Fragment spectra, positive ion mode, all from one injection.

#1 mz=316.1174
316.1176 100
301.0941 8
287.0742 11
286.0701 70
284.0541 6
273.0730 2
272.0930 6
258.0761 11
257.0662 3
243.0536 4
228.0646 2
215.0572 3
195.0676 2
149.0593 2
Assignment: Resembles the [M+H]+ spectrum of buxifoliadine-H (COc1c(O)ccc2c(=O)c3c(O)cc(O)c(OC)c3n(C)c12, m/z 318.0972); the precursor differs by +CH2 -O. Ion C17H18NO5+, neutral C17H17NO5. The formula is firmer than the structure. It comes off at 6.1 min.

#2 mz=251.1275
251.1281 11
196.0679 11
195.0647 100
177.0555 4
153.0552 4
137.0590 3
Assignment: C14H19O4+; most likely C14H18O4 as [M+H]+. No structure assigned. Confidence 0.98. It comes off at 6.1 min.

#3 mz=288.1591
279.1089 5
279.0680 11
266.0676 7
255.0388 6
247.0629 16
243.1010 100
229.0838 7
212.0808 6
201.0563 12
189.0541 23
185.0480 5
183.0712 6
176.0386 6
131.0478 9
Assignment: The ion is C17H22NO3+. Confidence 0.95. It comes off at 6.1 min.

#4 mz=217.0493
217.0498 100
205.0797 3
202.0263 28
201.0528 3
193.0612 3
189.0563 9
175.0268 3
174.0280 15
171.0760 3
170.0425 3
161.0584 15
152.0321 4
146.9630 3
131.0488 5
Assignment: The ion is C12H9O4+. Confidence 0.99. It comes off at 6.1 min.
Chance of each structure for C12H8O4 [M+H]+: 5-methoxyfuro[2,3-f]chromen-7-one, COc1cc2ccoc2c2ccc(=O)oc12 (0.09) | 4-methoxyfuro[2,3-f]chromen-7-one, COc1cc2oc(=O)ccc2c2occc12 (0.07) | sphondin, COc1cc2ccc(=O)oc2c2ccoc12 (0.06) | Bergapten, COc1c2ccoc2cc2oc(=O)ccc12 (0.05) | Isobergaptene, COc1cc2occc2c2oc(=O)ccc12 (0.04) | other (0.69)

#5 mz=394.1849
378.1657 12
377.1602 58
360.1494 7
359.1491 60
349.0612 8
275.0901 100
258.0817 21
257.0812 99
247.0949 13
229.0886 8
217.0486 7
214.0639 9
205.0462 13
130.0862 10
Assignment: C20H28NO7+; most likely C20H24O7 as [M+NH4]+. No structure assigned. Confidence 0.96. It comes off at 6.4 min.
Chance of each structure for C20H24O7 [M+NH4]+: Grandmarin isovalerate, COc1cc2c(c3oc(=O)ccc13)C(O)C(OC(=O)CC(C)C)C(C)(C)O2 (0.06) | COc1ccc2ccc(=O)oc2c1C1OC1C(C)(O)COC(=O)CC(C)C (0.04) | other (0.90)

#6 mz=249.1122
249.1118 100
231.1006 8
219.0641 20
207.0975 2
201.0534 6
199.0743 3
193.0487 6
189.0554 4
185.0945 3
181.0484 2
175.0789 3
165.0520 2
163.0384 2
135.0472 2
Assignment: C14H17O4+; most likely C14H16O4 as [M+H]+. No structure assigned. Confidence 0.84. It comes off at 6.6 min.
Chance of each structure for C14H16O4 [M+H]+: C=C(C)C1Cc2c(cc(O)c(C(C)=O)c2OC)O1 (0.19) | 1-(5-hydroxy-7-methoxy-2,2-dimethylchromen-8-yl)ethanone, COc1cc(O)c2c(c1C(C)=O)OC(C)(C)C=C2 (0.10) | Evodinnol, COc1c2c(cc(O)c1C(C)=O)OC(C)(C)C=C2 (0.06) | other (0.65)

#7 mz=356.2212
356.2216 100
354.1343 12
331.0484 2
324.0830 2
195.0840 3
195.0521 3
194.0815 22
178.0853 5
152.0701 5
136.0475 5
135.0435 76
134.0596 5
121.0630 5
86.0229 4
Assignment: The ion is C22H30NO3+. Confidence 0.93. It comes off at 6.9 min.

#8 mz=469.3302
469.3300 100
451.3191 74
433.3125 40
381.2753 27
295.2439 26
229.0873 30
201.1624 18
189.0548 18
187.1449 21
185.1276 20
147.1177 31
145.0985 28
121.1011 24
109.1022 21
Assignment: The ion is C30H45O4+. Confidence 0.90. It comes off at 7.3 min.

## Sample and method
Source: Citrus sinensis
Acquired on: maXis 4G
Preparation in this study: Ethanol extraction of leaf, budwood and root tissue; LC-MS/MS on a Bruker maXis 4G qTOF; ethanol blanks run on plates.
Sample: strain: Hamlin scion; genotype: rootstock Swingle; disease rating: 3; health: Sick; setting: orchard grove; extract: ethanol; material: Roots
Dataset: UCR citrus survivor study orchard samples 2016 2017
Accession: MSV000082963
